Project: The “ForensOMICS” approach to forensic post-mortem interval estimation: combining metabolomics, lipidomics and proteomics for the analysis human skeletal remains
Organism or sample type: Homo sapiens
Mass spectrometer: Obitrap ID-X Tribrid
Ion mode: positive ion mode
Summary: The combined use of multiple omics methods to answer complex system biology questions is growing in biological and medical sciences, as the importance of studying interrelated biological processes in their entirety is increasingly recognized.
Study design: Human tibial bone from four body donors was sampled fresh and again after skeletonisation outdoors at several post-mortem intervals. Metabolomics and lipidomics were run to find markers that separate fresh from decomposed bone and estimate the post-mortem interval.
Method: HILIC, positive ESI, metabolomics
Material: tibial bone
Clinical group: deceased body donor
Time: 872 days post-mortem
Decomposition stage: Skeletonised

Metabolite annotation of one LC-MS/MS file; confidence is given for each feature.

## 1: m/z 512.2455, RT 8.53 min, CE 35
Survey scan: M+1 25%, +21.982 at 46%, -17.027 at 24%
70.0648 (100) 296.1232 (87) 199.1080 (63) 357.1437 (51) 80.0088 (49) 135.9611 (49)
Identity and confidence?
No annotation.

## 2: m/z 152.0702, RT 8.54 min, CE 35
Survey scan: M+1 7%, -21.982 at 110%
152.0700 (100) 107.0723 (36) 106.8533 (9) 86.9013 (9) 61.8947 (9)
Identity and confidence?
The ion is C8H10NO2+. Estimated probability 0.97.
Ranked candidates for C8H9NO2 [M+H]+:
(2-methyl-4-pyridinyl)methyl formate, Cc1cc(COC=O)ccn1 (0.25)
(3-methyl-4-pyridinyl)methyl formate, Cc1cnccc1COC=O (0.09)
2-(5-methyl-3-pyridinyl)acetic acid, Cc1cncc(CC(=O)O)c1 (0.05)
none of these (0.61)

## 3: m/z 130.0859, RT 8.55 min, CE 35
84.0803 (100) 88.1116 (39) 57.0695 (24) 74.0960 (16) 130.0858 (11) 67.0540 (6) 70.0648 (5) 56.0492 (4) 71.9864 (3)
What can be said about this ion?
Fragments: 84.0803 C5H10N+, 74.0960 C4H12N+, 70.0648 C4H8N+, 67.0540 C5H7+, 57.0695 C4H9+. C6H12NO2+; most likely C6H11NO2 as [M+H]+. No structure assigned. Estimated probability 0.94.
Ranked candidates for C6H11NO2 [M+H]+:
2-iminohexanoic acid, CCCCC(=N)C(=O)O (0.04)
2-imino-3-methylpentanoic acid, CCC(C)C(=N)C(=O)O (0.04)
Pipecolic acid, O=C(O)C1CCCCN1 (0.03)
none of these (0.89)

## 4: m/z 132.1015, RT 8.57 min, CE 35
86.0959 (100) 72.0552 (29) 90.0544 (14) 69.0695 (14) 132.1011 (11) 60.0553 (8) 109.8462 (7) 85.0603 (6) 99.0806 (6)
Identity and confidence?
C6H14NO2+; most likely C6H13NO2 as [M+H]+. No structure assigned. Class: Carboxylic acids and derivatives. Estimated probability 0.96.
Ranked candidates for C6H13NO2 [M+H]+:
Leucine, CC(C)CC(N)C(=O)O (0.35)
Norleucine, CCCCC(N)C(=O)O (0.09)
Isoleucine, CCC(C)C(N)C(=O)O (0.08)
none of these (0.48)

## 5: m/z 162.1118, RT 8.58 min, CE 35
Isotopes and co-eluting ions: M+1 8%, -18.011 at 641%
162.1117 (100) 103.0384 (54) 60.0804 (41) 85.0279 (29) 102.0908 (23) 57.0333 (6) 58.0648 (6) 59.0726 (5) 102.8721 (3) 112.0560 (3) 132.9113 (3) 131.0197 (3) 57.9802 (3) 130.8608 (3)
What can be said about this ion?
The ion is C7H16NO3+. Class: Organonitrogen compounds. Estimated probability 1.00.

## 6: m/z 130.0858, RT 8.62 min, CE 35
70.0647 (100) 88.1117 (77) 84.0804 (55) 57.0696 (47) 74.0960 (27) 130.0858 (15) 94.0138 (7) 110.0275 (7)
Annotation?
C6H12NO2+; most likely C6H11NO2 as [M+H]+. No structure assigned. Estimated probability 0.95.
Ranked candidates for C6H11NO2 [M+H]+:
2-iminohexanoic acid, CCCCC(=N)C(=O)O (0.04)
2-imino-3-methylpentanoic acid, CCC(C)C(=N)C(=O)O (0.04)
Pipecolic acid, O=C(O)C1CCCCN1 (0.03)
none of these (0.89)

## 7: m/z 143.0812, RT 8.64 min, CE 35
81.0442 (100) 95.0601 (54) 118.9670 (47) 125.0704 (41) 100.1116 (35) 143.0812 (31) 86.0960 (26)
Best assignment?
C6H11N2O2+; most likely C6H10N2O2 as [M+H]+. No structure assigned. Estimated probability 0.94.

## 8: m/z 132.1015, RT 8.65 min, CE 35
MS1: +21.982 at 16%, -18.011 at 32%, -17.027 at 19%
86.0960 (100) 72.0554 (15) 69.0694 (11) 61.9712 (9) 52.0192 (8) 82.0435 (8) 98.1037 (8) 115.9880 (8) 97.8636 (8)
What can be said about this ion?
Main product ions: 86.0960 C5H12N+, 69.0694 C5H9+. C6H14NO2+; most likely C6H13NO2 as [M+H]+. No structure assigned. Estimated probability 0.96.
Ranked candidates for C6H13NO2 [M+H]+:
Leucine, CC(C)CC(N)C(=O)O (0.24)
Isoleucine, CCC(C)C(N)C(=O)O (0.09)
Norleucine, CCCCC(N)C(=O)O (0.08)
none of these (0.59)

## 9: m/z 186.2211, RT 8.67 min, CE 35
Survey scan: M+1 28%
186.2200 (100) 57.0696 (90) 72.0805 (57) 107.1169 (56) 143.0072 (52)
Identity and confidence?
The ion is C12H28N+. Estimated probability 1.00.

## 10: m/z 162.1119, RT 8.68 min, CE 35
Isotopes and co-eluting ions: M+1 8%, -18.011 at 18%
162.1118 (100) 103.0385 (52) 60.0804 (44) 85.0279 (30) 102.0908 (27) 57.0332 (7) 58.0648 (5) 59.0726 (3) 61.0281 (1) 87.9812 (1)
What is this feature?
The ion is C7H16NO3+. Estimated probability 1.00.

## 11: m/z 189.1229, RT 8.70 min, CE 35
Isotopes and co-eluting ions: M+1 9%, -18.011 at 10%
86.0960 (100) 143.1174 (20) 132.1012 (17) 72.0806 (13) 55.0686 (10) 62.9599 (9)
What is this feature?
C8H17N2O3+; most likely C8H16N2O3 as [M+H]+. No structure assigned. Estimated probability 0.95.
Ranked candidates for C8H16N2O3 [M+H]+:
Gly-Ile, CCC(C)C(NC(=O)CN)C(=O)O (0.15)
Gly-Leu, CC(C)CC(NC(=O)CN)C(=O)O (0.12)
none of these (0.73)

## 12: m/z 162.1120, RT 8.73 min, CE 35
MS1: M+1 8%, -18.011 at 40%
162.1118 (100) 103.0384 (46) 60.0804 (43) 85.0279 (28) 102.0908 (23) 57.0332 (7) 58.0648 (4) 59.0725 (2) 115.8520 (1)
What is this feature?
The ion is C7H16NO3+. Estimated probability 1.00.

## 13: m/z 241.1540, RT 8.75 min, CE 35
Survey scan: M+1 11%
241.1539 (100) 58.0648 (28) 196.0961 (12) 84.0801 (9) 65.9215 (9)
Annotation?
Main product ions: 196.0961 C10H14NO3+, 84.0801 C5H10N+, 58.0648 C3H8N+. The ion is C12H21N2O3+. Estimated probability 0.93.

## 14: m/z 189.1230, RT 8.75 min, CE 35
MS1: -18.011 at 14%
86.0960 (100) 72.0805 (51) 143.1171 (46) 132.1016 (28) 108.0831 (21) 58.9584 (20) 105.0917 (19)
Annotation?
C8H17N2O3+; most likely C8H16N2O3 as [M+H]+. No structure assigned. Estimated probability 0.92.
Ranked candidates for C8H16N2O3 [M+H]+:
Gly-Ile, CCC(C)C(NC(=O)CN)C(=O)O (0.15)
Gly-Leu, CC(C)CC(NC(=O)CN)C(=O)O (0.12)
none of these (0.73)

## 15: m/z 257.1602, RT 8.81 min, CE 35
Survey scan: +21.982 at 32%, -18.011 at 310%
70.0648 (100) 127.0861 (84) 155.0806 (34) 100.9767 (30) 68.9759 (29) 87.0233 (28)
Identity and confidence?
Assigned ions: 155.0806 C7H11N2O2+, 127.0861 C6H11N2O+, 70.0648 C4H8N+. C11H21N4O3+; most likely C11H20N4O3 as [M+H]+. No structure assigned. Estimated probability 0.95.
Ranked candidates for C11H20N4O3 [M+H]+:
CNC(=O)C(C)NC(=O)C1CCCN1C(=O)CN (in silico) (0.10)
none of these (0.90)

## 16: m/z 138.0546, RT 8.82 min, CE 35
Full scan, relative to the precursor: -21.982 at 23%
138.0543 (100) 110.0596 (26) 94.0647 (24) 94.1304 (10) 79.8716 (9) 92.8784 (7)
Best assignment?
Assigned ions: 110.0596 C6H8NO+, 94.0647 C6H8N+. The ion is C7H8NO2+. Estimated probability 1.00.

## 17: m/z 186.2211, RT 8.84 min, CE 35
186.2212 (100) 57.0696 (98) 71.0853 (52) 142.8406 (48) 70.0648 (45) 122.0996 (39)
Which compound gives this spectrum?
The ion is C12H28N+. Estimated probability 0.99.

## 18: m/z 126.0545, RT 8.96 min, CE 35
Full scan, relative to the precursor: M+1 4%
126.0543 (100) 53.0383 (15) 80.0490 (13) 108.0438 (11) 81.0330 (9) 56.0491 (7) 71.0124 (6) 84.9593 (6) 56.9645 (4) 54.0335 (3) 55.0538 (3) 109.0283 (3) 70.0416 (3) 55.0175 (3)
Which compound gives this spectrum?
Fragment formulas: 108.0438 C6H6NO+, 81.0330 C5H5O+, 80.0490 C5H6N+, 53.0383 C4H5+. The ion is C6H8NO2+. Estimated probability 1.00.

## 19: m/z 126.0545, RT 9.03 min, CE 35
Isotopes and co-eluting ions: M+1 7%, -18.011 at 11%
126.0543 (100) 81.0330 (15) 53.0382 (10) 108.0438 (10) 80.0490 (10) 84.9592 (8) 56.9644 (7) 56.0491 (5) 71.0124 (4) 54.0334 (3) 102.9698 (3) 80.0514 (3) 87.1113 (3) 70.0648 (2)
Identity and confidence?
C6H8NO2+; most likely C6H7NO2 as [M+H]+. No structure assigned. Estimated probability 0.76.
Ranked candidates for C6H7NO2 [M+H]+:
2-methyl-4H-1,4-oxazepin-5-one, CC1=CNC(=O)C=CO1 (0.05)
5-hydroxy-2-methyl-3H-pyridin-4-one, CC1=NC=C(O)C(=O)C1 (0.04)
5-hydroxy-6-methyl-3H-pyridin-4-one, CC1=C(O)C(=O)CC=N1 (0.03)
none of these (0.88)

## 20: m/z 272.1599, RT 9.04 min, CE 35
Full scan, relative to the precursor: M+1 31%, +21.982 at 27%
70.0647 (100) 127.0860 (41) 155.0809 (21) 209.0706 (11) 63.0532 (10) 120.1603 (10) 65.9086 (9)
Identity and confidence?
Assigned ions: 127.0860 C6H11N2O+, 70.0647 C4H8N+. C12H22N3O4+; most likely C12H21N3O4 as [M+H]+. No structure assigned. Estimated probability 0.98.
Ranked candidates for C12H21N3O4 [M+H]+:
Gly-Pro-Val, CC(C)C(NC(=O)C1CCCN1C(=O)CN)C(=O)O (0.25)
none of these (0.75)

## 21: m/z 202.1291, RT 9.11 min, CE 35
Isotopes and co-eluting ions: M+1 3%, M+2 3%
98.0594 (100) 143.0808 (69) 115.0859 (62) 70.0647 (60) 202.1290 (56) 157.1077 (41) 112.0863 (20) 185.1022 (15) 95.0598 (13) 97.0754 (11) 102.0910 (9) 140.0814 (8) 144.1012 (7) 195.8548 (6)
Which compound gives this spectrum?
C7H16N5O2+; most likely C7H15N5O2 as [M+H]+. No structure assigned. Class: Carboxylic acids and derivatives. Estimated probability 0.98.
Ranked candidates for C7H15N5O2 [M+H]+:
NC(N)=NCCCC(N)C(=O)NC=O (in silico) (0.08)
5-(diaminomethylideneamino)-2-formamidopentanamide, NC(=O)C(CCCN=C(N)N)NC=O (in silico) (0.07)
2-(diaminomethylideneamino)-5-formamidopentanamide, NC(=O)C(CCCNC=O)N=C(N)N (0.03)
none of these (0.82)

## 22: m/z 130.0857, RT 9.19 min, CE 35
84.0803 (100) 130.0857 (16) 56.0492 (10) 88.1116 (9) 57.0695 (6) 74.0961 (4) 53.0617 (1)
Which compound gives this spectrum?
C6H12NO2+; most likely C6H11NO2 as [M+H]+. No structure assigned. Class: Carboxylic acids and derivatives. Estimated probability 0.96.
Ranked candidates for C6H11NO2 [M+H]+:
Pipecolic acid, O=C(O)C1CCCCN1 (0.14)
none of these (0.86)

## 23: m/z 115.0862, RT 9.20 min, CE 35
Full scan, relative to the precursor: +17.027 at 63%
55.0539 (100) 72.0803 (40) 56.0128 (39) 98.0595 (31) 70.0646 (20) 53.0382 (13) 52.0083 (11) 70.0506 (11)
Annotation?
Assigned ions: 98.0595 C5H8NO+, 72.0803 C4H10N+, 70.0646 C4H8N+, 56.0128 C2H2NO+, 55.0539 C4H7+, 53.0382 C4H5+. The ion is C5H11N2O+. Possibly formed in the source. Estimated probability 1.00.

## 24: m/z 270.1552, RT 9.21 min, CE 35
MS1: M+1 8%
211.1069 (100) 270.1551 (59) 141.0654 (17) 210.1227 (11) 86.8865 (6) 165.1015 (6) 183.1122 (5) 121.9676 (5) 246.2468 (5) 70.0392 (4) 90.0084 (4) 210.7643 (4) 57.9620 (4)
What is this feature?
Fragments: 211.1069 C10H15N2O3+, 210.1227 C10H16N3O2+, 141.0654 C6H9N2O2+. C11H20N5O3+; most likely C11H19N5O3 as [M+H]+. No structure assigned. Estimated probability 0.93.
Ranked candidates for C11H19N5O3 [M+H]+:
N=C(N)NCCCC1NC(=O)C2CC(O)CN2C1=O (in silico) (0.15)
NC(N)=NCCCC1NC2CCC(C(=O)O)N2C1=O (in silico) (0.03)
none of these (0.82)

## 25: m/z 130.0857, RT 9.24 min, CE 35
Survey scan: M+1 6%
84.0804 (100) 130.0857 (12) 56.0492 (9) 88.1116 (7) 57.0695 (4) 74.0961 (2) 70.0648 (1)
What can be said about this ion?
C6H12NO2+; most likely C6H11NO2 as [M+H]+. No structure assigned. Estimated probability 0.95.

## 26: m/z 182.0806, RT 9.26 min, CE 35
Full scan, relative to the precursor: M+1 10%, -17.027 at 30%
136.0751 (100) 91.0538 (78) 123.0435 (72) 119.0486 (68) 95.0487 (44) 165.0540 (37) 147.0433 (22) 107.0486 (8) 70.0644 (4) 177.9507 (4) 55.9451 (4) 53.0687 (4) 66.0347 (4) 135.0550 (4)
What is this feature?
Tyrosine, C9H11NO3, [M+H]+, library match (level 2). SMILES NC(Cc1ccc(O)cc1)C(=O)O Regioisomers cannot be ruled out by MS2.

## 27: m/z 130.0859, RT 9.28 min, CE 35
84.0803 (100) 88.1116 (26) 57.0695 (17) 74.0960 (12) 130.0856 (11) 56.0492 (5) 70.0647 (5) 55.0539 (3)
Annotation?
C6H12NO2+; most likely C6H11NO2 as [M+H]+. No structure assigned. Estimated probability 0.93.
Ranked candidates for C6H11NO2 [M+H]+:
2-iminohexanoic acid, CCCCC(=N)C(=O)O (0.04)
2-imino-3-methylpentanoic acid, CCC(C)C(=N)C(=O)O (0.04)
Pipecolic acid, O=C(O)C1CCCCN1 (0.03)
none of these (0.89)

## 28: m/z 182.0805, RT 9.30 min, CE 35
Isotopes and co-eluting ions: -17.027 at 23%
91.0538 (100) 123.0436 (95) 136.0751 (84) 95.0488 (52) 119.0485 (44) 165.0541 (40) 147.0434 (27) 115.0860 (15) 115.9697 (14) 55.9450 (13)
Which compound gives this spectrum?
Neutral losses: H3N (ammonia) to 165.0541, CH2O2 (formic acid (or H2O + CO)) to 136.0751. Characteristic ions: 136.0751 tyrosine immonium, 91.0538 benzyl/tropylium. Putatively Tyrosine (C9H11NO3, [M+H]+): NC(Cc1ccc(O)cc1)C(=O)O

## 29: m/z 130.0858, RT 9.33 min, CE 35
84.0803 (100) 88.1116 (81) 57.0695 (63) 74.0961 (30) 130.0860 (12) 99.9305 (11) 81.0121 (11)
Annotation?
C6H12NO2+; most likely C6H11NO2 as [M+H]+. No structure assigned. Estimated probability 0.98.
Ranked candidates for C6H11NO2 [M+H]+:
Pipecolic acid, O=C(O)C1CCCCN1 (0.12)
2-iminohexanoic acid, CCCCC(=N)C(=O)O (0.04)
cycloleucine, NC1(C(=O)O)CCCC1 (0.04)
4-Methyl-2-pyroolidine carboxylic acid, CC1CNC(C(=O)O)C1 (0.04)
none of these (0.76)

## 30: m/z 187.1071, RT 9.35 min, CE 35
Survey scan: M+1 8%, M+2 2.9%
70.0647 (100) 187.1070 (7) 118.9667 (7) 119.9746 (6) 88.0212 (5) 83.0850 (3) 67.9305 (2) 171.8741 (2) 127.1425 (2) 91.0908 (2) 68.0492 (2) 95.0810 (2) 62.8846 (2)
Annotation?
C8H15N2O3+; most likely C8H14N2O3 as [M+H]+. No structure assigned. Estimated probability 0.95.
Ranked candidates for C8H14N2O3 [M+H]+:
H-pro-ala-oh, CC(NC(=O)C1CCCN1)C(=O)O (0.38)
Alanyl-proline, CC(N)C(=O)N1CCCC1C(=O)O (0.04)
none of these (0.58)

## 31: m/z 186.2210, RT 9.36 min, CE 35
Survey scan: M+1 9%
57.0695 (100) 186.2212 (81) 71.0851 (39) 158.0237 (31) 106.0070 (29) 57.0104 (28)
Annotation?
The ion is C12H28N+. Estimated probability 1.00.

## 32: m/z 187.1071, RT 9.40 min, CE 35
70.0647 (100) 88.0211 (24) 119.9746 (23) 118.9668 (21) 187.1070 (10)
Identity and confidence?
C8H15N2O3+; most likely C8H14N2O3 as [M+H]+. No structure assigned. Estimated probability 0.96.
Ranked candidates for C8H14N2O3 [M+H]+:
H-pro-ala-oh, CC(NC(=O)C1CCCN1)C(=O)O (0.38)
Alanyl-proline, CC(N)C(=O)N1CCCC1C(=O)O (0.04)
none of these (0.58)

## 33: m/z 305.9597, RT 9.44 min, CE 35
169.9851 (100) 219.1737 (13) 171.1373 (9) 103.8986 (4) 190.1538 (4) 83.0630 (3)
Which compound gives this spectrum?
No annotation.
